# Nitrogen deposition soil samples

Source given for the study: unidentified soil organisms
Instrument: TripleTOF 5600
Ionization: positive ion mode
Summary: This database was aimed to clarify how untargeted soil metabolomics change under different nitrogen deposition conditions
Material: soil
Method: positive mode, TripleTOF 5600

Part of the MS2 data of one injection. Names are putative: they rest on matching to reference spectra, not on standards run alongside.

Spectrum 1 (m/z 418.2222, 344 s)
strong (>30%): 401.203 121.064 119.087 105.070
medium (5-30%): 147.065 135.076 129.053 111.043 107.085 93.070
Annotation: Ion formula C23H32NO6+; adduct and structure open.
Candidates for C23H28O6 [M+NH4]+, with the chance of each: Cc1ccc(C2OCC3OC(c4ccc(C)c(C)c4)OC(C(O)CO)C3O2)cc1, p=0.05 | CCc1ccc(C2OC3COC(c4ccc(C)cc4)OC3C(C(O)CO)O2)cc1, p=0.05 | not listed, p=0.90
Peak formulas, by exact mass: 147.065 C6H11O4+ | 121.064 C8H9O+ | 119.087 C9H11+ | 111.043 C6H7O2+ | 107.085 C8H11+ | 105.070 C8H9+ | 93.070 C7H9+

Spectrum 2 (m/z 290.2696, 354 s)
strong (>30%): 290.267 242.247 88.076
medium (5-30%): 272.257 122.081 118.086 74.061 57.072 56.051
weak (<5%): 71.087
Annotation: Tentative composition C16H36NO3+.
Peak formulas, by exact mass: 290.267 C16H36NO3+ precursor | 272.257 C16H34NO2+ (H2O lost) | 242.247 C15H32NO+ (CH4O2 lost) | 122.081 C4H12NO3+ (C12H24 lost) | 118.086 C5H12NO2+ (C11H24O lost) | 88.076 C4H10NO+ | 74.061 C3H8NO+

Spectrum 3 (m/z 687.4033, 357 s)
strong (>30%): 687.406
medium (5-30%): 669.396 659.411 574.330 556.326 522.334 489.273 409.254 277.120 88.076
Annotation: Formula C44H51FN4O2 ([M+H]+), rings plus double bonds: 21. No structure assigned.
Peak formulas, by exact mass: 687.406 C44H52FN4O2+ precursor | 669.396 C44H50FN4O+ (H2O lost) | 659.411 C43H52FN4O+ (CO lost) | 556.326 C39H41FN2+• | 522.334 C36H44NO2+ (C8H8FN3 lost) | 489.273 C34H34FN2+ (C10H18N2O2 lost) | 277.120 C17H15N3O+• | 88.076 C4H10NO+

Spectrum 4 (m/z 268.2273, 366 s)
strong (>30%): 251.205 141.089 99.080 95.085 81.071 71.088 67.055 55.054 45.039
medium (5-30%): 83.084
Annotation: Ion formula C16H30NO2+; adduct and structure open.
Peak formulas, by exact mass: 99.080 C6H11O+ (C10H19NO lost) | 95.085 C7H11+ (C9H19NO2 lost) | 83.084 C6H11+ (C10H19NO2 lost) | 81.071 C6H9+ (C10H21NO2 lost) | 67.055 C5H7+ | 55.054 C4H7+

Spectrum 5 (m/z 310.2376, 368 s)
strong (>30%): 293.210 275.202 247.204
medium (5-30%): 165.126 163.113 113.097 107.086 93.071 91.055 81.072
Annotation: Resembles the [M+NH4]+ spectrum of 5-(1,2,4a,5-tetramethyl-7-oxo-3,4,8,8a-tetrahydro-2H-naphthalen-1-yl)-3-methylpentanoic acid (CC1=CC(=O)CC2C1(C)CCC(C)C2(C)CCC(C)CC(=O)O, m/z 338.2690); the precursor differs by -C2H4. So [M+NH4]+ of C18H28O3. The formula is firmer than the structure.
Peak formulas, by exact mass: 293.210 C18H29O3+ (NH3 lost) | 275.202 C18H27O2+ (H2O + NH3 lost) | 247.204 C17H27O+ (CH5NO2 lost) | 165.126 C11H17O+ (C7H15NO2 lost) | 163.113 C11H15O+ (C7H17NO2 lost) | 107.086 C8H11+ | 93.071 C7H9+ | 91.055 C7H7+

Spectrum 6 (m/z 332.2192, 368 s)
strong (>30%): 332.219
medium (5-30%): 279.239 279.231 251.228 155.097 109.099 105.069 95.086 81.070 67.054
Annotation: Ion formula C18H31NNaO3+; adduct and structure open. Another ion of the same compound would help confirm this.
Peak formulas, by exact mass: 332.219 C18H31NNaO3+ precursor | 279.231 C18H31O2+ (NNaO lost) | 105.069 C8H9+ | 95.086 C7H11+ | 81.070 C6H9+ | 67.054 C5H7+

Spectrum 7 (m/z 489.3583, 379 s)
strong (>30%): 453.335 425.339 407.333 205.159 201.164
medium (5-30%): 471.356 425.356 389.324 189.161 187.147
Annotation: C30H49O5+; most likely C30H48O5 as [M+H]+. No structure assigned. Likely class: Prenol lipids.
Peak formulas, by exact mass: 453.335 C30H45O3+ (2 H2O lost) | 425.339 C29H45O2+ (CH2O2 + H2O lost) | 407.333 C29H43O+ (CH6O4 lost) | 389.324 C22H45O5+ (C8H4 lost) | 205.159 C14H21O+ | 201.164 C15H21+ | 187.147 C14H19+

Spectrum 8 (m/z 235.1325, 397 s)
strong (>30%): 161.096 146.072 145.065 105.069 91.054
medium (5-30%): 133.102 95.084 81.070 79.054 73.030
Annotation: Ion formula C14H19O3+; adduct and structure open.
Peak formulas, by exact mass: 161.096 C11H13O+ (C3H6O2 lost) | 146.072 C10H10O+• | 145.065 C10H9O+ (C4H10O2 lost) | 133.102 C10H13+ (C4H6O3 lost) | 105.069 C8H9+ (C6H10O3 lost) | 95.084 C7H11+ (C7H8O3 lost) | 91.054 C7H7+ (C7H12O3 lost) | 81.070 C6H9+ (C8H10O3 lost) | 79.054 C6H7+ (C8H12O3 lost)

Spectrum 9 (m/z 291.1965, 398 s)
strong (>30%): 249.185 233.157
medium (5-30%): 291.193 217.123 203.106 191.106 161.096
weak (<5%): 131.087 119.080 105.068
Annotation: Ion formula C18H27O3+; adduct and structure open.
Candidates, with the chance of each: COC(=O)CC(O)c1cc(C(C)(C)C)c(O)c(C(C)(C)C)c1 as [M+H-H2O]+, p=0.08 | 1-(3,5-ditert-butyl-4-hydroxyphenyl)butane-1,3-dione, CC(=O)CC(=O)c1cc(C(C)(C)C)c(O)c(C(C)(C)C)c1 as [M+H]+, p=0.05 | not listed, p=0.87
Peak formulas, by exact mass: 291.193 C18H27O3+ precursor | 249.185 C16H25O2+ (C2H2O lost) | 217.123 C14H17O2+ (C4H10O lost) | 203.106 C13H15O2+ (C5H12O lost) | 191.106 C12H15O2+ (C6H12O lost) | 161.096 C11H13O+ (C7H14O2 lost)

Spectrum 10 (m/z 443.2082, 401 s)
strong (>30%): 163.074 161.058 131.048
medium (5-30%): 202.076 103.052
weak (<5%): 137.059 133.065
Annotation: Ion formula C25H31O7+; adduct and structure open.
Peak formulas, by exact mass: 202.076 C16H10+• | 163.074 C10H11O2+ | 133.065 C9H9O+ | 131.048 C9H7O+

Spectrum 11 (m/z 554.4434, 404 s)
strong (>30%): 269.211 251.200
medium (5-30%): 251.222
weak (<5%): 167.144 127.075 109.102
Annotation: Ion formula C32H60NO6+; adduct and structure open.
Peak formulas, by exact mass: 269.211 C16H29O3+ | 251.200 C16H27O2+ | 167.144 C11H19O+ | 109.102 C8H13+

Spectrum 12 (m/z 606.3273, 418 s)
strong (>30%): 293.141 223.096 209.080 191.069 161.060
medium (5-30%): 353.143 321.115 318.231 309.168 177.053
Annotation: Ion formula C32H48NO10+; adduct and structure open.
Peak formulas, by exact mass: 353.143 C14H25O10+ | 321.115 C23H15NO+• | 309.168 C17H25O5+ | 293.141 C19H19NO2+• | 223.096 C12H15O4+ | 209.080 C11H13O4+ | 191.069 C11H11O3+ | 177.053 C10H9O3+ | 161.060 C10H9O2+

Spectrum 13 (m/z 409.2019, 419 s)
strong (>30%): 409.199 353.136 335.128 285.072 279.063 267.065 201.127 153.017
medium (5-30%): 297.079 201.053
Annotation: C25H29O5+; most likely C25H28O5 as [M+H]+. No structure assigned.
Candidates for C25H28O5 [M+H]+, with the chance of each: Abyssinone V, CC(C)=CCc1cc(C2CC(=O)c3c(O)cc(O)cc3O2)cc(CC=C(C)C)c1O, p=0.36 | CC(C)=CCc1cc(C2CC(=O)c3c(O)cc(O)cc3O2)cc2c1OC(C)(C)CC2, p=0.05 | not listed, p=0.59
Peak formulas, by exact mass: 409.199 C25H29O5+ precursor | 353.136 C21H21O5+ (C4H8 lost) | 335.128 C21H19O4+ (C4H10O lost) | 279.063 C17H11O4+ (C8H18O lost) | 267.065 C16H11O4+ (C9H18O lost) | 201.127 C14H17O+

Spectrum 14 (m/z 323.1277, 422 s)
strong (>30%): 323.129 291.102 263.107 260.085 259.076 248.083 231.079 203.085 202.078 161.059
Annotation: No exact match. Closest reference: Terphenyllin, COc1cc(-c2ccc(O)cc2)c(OC)c(O)c1-c1ccc(O)cc1 ([M+H]+ 339.1227), shifted by -15.9949 (-O). Formula C20H18O4, [M+H]+. Treat the relationship as a lead only.
Peak formulas, by exact mass: 323.129 C20H19O4+ precursor | 291.102 C19H15O3+ (CH4O lost) | 263.107 C18H15O2+ (C2H4O2 lost) | 260.085 C18H12O2+• | 259.076 C18H11O2+ (C2H8O2 lost) | 248.083 C17H12O2+• | 231.079 C17H11O+ (C3H8O3 lost) | 203.085 C16H11+ (C4H8O4 lost) | 202.078 C16H10+• | 161.059 C10H9O2+ (C10H10O2 lost)

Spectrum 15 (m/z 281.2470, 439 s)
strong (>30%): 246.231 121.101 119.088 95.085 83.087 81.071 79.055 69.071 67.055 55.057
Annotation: Ion formula C18H33O2+; adduct and structure open. Likely class: Fatty Acyls.
Peak formulas, by exact mass: 121.101 C9H13+ (C9H20O2 lost) | 95.085 C7H11+ (C11H22O2 lost) | 83.087 C6H11+ (C12H22O2 lost) | 81.071 C6H9+ | 79.055 C6H7+ | 69.071 C5H9+ | 67.055 C5H7+

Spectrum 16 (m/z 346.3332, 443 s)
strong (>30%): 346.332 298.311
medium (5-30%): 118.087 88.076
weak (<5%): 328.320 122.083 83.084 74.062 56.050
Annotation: Ion formula C20H44NO3+; adduct and structure open. Likely class: Organonitrogen compounds.
Candidates for C20H44NO3 [M]+, with the chance of each: CCCCCCCCCCCCCCCC[N+](O)(CCO)CCO (in silico), p=0.18 | not listed, p=0.82
Peak formulas, by exact mass: 346.332 C20H44NO3+ precursor | 328.320 C20H42NO2+ (H2O lost) | 298.311 C19H40NO+ (CH4O2 lost) | 118.087 C5H12NO2+ | 88.076 C4H10NO+

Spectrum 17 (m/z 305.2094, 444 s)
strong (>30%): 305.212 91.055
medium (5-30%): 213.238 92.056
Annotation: Ion formula C17H30NaO3+; adduct and structure open. Another ion of the same compound would help confirm this.
Peak formulas, by exact mass: 305.212 C17H30NaO3+ precursor | 91.055 C7H7+

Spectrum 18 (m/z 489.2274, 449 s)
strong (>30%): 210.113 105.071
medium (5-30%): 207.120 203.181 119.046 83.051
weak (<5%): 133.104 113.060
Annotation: Ion formula C30H33O6+; adduct and structure open. Another ion of the same compound would help confirm this.
Peak formulas, by exact mass: 203.181 C15H23+ | 105.071 C8H9+

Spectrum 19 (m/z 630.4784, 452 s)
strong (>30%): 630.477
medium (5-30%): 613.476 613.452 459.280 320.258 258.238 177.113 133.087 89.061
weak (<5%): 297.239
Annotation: Ion formula C31H68NO11+; adduct and structure open. Likely class: Organooxygen compounds.
Peak formulas, by exact mass: 630.477 C31H68NO11+ precursor | 613.452 C31H65O11+ (NH3 lost) | 459.280 C20H43O11+ (C11H25N lost) | 320.258 C20H34NO2+ | 177.113 C8H17O4+ | 133.087 C6H13O3+ | 89.061 C4H9O2+

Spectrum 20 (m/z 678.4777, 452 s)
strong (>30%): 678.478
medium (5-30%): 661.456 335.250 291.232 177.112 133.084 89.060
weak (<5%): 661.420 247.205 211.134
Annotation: C35H68NO11+; most likely C35H64O11 as [M+NH4]+. No structure assigned.
Candidates for C35H64O11 [M+NH4]+, with the chance of each: CCCCCCCCCc1ccc(OCCOCCOCCOCCOCCOCCOCCOCCOCCOCCO)cc1, p=0.49 | CCCCCCCCCc1ccccc1OCCOCCOCCOCCOCCOCCOCCOCCOCCOCCO, p=0.09 | CCC(C)CCC(CC)c1ccc(OCCOCCOCCOCCOCCOCCOCCOCCOCCOCCO)cc1, p=0.04 | CC(C)C(C)CC(C)(C)c1ccc(OCCOCCOCCOCCOCCOCCOCCOCCOCCOCCO)cc1, p=0.04 | not listed, p=0.34
Peak formulas, by exact mass: 678.478 C35H68NO11+ precursor | 661.456 C35H65O11+ (NH3 lost) | 291.232 C19H31O2+ | 247.205 C17H27O+ | 211.134 C12H19O3+ | 177.112 C8H17O4+ | 89.060 C4H9O2+

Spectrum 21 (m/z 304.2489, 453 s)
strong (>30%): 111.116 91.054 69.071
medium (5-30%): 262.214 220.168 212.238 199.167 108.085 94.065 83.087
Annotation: Ion formula C16H34NO4+; adduct and structure open.
Peak formulas, by exact mass: 220.168 C14H22NO+ (C2H12O3 lost) | 212.238 C14H30N+ (C2H4O4 lost) | 111.116 C8H15+ (C8H19NO4 lost) | 91.054 C7H7+ | 69.071 C5H9+

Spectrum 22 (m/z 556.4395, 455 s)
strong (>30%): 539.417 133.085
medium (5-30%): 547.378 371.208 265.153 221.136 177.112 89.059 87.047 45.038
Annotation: Ion formula C28H62NO9+; adduct and structure open. Likely class: Organooxygen compounds.
Peak formulas, by exact mass: 539.417 C28H59O9+ (NH3 lost) | 177.112 C8H17O4+ | 133.085 C6H13O3+ | 89.059 C4H9O2+

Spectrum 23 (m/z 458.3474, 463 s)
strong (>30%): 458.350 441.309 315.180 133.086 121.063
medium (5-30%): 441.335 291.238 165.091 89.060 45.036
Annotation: Ion formula C25H48NO6+; adduct and structure open.
Peak formulas, by exact mass: 458.350 C25H48NO6+ precursor | 315.180 C16H27O6+ (C9H21N lost) | 165.091 C10H13O2+

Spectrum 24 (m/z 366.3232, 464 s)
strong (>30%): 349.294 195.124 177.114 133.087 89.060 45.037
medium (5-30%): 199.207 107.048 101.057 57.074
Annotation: C19H44NO5+; most likely C19H40O5 as [M+NH4]+. No structure assigned. Likely class: Organooxygen compounds.
Candidates for C19H40O5 [M+NH4]+, with the chance of each: 2-[2-[2-(2-undecoxyethoxy)ethoxy]ethoxy]ethanol, CCCCCCCCCCCOCCOCCOCCOCCO, p=0.49 | 2-[2-[2-[2-(8-methyldecoxy)ethoxy]ethoxy]ethoxy]ethanol, CCC(C)CCCCCCCOCCOCCOCCOCCO, p=0.06 | 2-[2-[2-[2-(9-methyldecoxy)ethoxy]ethoxy]ethoxy]ethanol, CC(C)CCCCCCCCOCCOCCOCCOCCO, p=0.04 | 2-[2-[2-[2-(5-methyldecoxy)ethoxy]ethoxy]ethoxy]ethanol, CCCCCC(C)CCCCOCCOCCOCCOCCO, p=0.04 | 2-[2-[2-[2-(3-methyldecoxy)ethoxy]ethoxy]ethoxy]ethanol, CCCCCCCC(C)CCOCCOCCOCCOCCO, p=0.03 | not listed, p=0.34
Peak formulas, by exact mass: 349.294 C19H41O5+ (NH3 lost) | 199.207 C13H27O+ (C6H17NO4 lost) | 195.124 C8H19O5+ (C11H25N lost) | 107.048 C7H7O+

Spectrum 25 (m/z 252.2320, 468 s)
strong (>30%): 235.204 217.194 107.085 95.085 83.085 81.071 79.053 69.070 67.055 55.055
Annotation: Ion formula C16H30NO+; adduct and structure open. Likely class: Fatty Acyls.
Peak formulas, by exact mass: 235.204 C16H27O+ (NH3 lost) | 217.194 C16H25+ (H2O + NH3 lost) | 107.085 C8H11+ (C8H19NO lost) | 95.085 C7H11+ (C9H19NO lost) | 83.085 C6H11+ (C10H19NO lost) | 81.071 C6H9+ (C10H21NO lost) | 79.053 C6H7+ (C10H23NO lost) | 69.070 C5H9+ (C11H21NO lost) | 67.055 C5H7+ (C11H23NO lost) | 55.055 C4H7+ (C12H23NO lost)

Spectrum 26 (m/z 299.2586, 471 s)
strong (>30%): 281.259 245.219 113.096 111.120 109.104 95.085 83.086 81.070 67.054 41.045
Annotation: Ion formula C18H35O3+; adduct and structure open. Likely class: Fatty Acyls.
Candidates, with the chance of each: 9,10-Dihydroxystearic acid, CCCCCCCCC(O)C(O)CCCCCCCC(=O)O as [M+H-H2O]+, p=0.18 | FA 18:1+1O, CCCCCCCCC1OC1CCCCCCCC(=O)O as [M+H]+, p=0.11 | 12-Oxooctadecanoic acid, CCCCCCC(=O)CCCCCCCCCCC(=O)O as [M+H]+, p=0.04 | not listed, p=0.67
Peak formulas, by exact mass: 113.096 C7H13O+ (C11H22O2 lost) | 95.085 C7H11+ | 83.086 C6H11+ | 81.070 C6H9+ | 67.054 C5H7+

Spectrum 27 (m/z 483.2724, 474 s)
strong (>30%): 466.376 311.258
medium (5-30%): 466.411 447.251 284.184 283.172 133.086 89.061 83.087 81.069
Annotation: C22H44O9P+; most likely C22H43O9P as [M+H]+. No structure assigned. Likely class: Glycerophospholipids.
Peak formulas, by exact mass: 447.251 C22H40O7P+ (2 H2O lost) | 311.258 C19H35O3+ (C3H9O6P lost) | 133.086 C6H13O3+ | 89.061 C4H9O2+ | 83.087 C6H11+ | 81.069 C6H9+

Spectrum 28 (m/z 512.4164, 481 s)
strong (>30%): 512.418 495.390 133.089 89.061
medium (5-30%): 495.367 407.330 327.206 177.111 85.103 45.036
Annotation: Ion formula C26H58NO8+; adduct and structure open. Likely class: Organooxygen compounds.
Peak formulas, by exact mass: 512.418 C26H58NO8+ precursor | 495.390 C26H55O8+ (NH3 lost) | 177.111 C8H17O4+ | 89.061 C4H9O2+

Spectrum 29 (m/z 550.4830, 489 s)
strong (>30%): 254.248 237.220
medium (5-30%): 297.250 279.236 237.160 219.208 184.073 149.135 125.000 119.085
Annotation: Ion formula C34H64NO4+; adduct and structure open.
Peak formulas, by exact mass: 254.248 C16H32NO+ | 237.220 C16H29O+ | 184.073 C9H12O4+• | 119.085 C9H11+

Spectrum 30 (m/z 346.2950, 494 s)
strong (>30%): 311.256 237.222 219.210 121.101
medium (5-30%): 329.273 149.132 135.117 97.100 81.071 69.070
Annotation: Ion formula C19H40NO4+; adduct and structure open. Likely class: Glycerolipids.
Peak formulas, by exact mass: 311.256 C19H35O3+ (H2O + NH3 lost) | 237.222 C16H29O+ (C3H11NO3 lost) | 219.210 C16H27+ (C3H13NO4 lost) | 149.132 C11H17+ (C8H23NO4 lost) | 135.117 C10H15+ | 121.101 C9H13+ | 81.071 C6H9+ | 69.070 C5H9+

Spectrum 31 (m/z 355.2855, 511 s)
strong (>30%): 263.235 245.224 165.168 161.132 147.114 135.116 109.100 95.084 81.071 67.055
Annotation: C21H38O4, [M+H]+: MG 18:2 or an isomer (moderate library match). Compound class: monoacylglycerol.
Peak formulas, by exact mass: 263.235 C18H31O+ (C3H8O3 lost) | 161.132 C12H17+ (C9H22O4 lost) | 135.116 C10H15+ | 109.100 C8H13+ | 95.084 C7H11+ | 81.071 C6H9+

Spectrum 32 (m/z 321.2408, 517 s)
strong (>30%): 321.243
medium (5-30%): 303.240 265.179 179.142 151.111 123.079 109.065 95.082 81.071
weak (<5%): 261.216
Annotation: Ion formula C20H33O3+; adduct and structure open.
Peak formulas, by exact mass: 321.243 C20H33O3+ precursor | 265.179 C16H25O3+ (C4H8 lost) | 179.142 C12H19O+ (C8H14O2 lost) | 151.111 C10H15O+ (C10H18O2 lost) | 123.079 C8H11O+ (C12H22O2 lost) | 109.065 C7H9O+ | 81.071 C6H9+

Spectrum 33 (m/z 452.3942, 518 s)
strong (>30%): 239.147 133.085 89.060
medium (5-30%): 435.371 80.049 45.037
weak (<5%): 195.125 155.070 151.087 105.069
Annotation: Ion formula C24H54NO6+; adduct and structure open. Likely class: Organooxygen compounds.
Peak formulas, by exact mass: 435.371 C24H51O6+ (NH3 lost) | 239.147 C10H23O6+ | 105.069 C8H9+

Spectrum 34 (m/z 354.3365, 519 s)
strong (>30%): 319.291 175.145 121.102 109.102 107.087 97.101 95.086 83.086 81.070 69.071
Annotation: Ion formula C22H44NO2+; adduct and structure open.
Peak formulas, by exact mass: 121.102 C9H13+ | 109.102 C8H13+ | 97.101 C7H13+ | 95.086 C7H11+ | 83.086 C6H11+ | 81.070 C6H9+

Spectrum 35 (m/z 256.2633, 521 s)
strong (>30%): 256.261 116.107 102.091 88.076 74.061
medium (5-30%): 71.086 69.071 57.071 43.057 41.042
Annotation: Neutral formula C16H33NO ([M+H]+); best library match Palmitamide, SMILES C(CCCCCCC)CCCCCCCC(N)=O. Chain, branch and double-bond positions are not determined. Belongs to Lipids and lipid-like molecules / Fatty Acyls.
Peak formulas, by exact mass: 256.261 C16H34NO+ precursor | 116.107 C6H14NO+ (C10H20 lost) | 102.091 C5H12NO+ (C11H22 lost) | 88.076 C4H10NO+ (C12H24 lost) | 74.061 C3H8NO+ (C13H26 lost) | 71.086 C5H11+ (C11H23NO lost) | 69.071 C5H9+ (C11H25NO lost) | 57.071 C4H9+ (C12H25NO lost)

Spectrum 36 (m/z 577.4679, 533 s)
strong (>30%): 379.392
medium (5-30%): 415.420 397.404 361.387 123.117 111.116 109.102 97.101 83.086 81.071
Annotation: Ion formula C32H65O8+; adduct and structure open. Likely class: Fatty Acyls.
Peak formulas, by exact mass: 397.404 C26H53O2+ (C6H12O6 lost) | 379.392 C26H51O+ (C6H14O7 lost) | 123.117 C9H15+ | 111.116 C8H15+ | 109.102 C8H13+ | 97.101 C7H13+ | 83.086 C6H11+ | 81.071 C6H9+

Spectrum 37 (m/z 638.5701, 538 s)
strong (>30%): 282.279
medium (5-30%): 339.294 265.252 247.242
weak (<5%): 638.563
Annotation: Ion formula C39H76NO5+; adduct and structure open. Likely class: Glycerolipids.
Peak formulas, by exact mass: 282.279 C18H36NO+ | 265.252 C18H33O+ | 247.242 C18H31+

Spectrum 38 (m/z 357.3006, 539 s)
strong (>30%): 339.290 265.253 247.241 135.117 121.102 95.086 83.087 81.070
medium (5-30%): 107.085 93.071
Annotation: Lipid MG 18:1 (C21H40O4, [M+H]+), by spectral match. Belongs to monoacylglycerol.
Peak formulas, by exact mass: 339.290 C21H39O3+ (H2O lost) | 265.253 C18H33O+ (C3H8O3 lost) | 247.241 C18H31+ (C3H10O4 lost) | 135.117 C10H15+ | 121.102 C9H13+ | 107.085 C8H11+ | 95.086 C7H11+ | 93.071 C7H9+ | 83.087 C6H11+ | 81.070 C6H9+
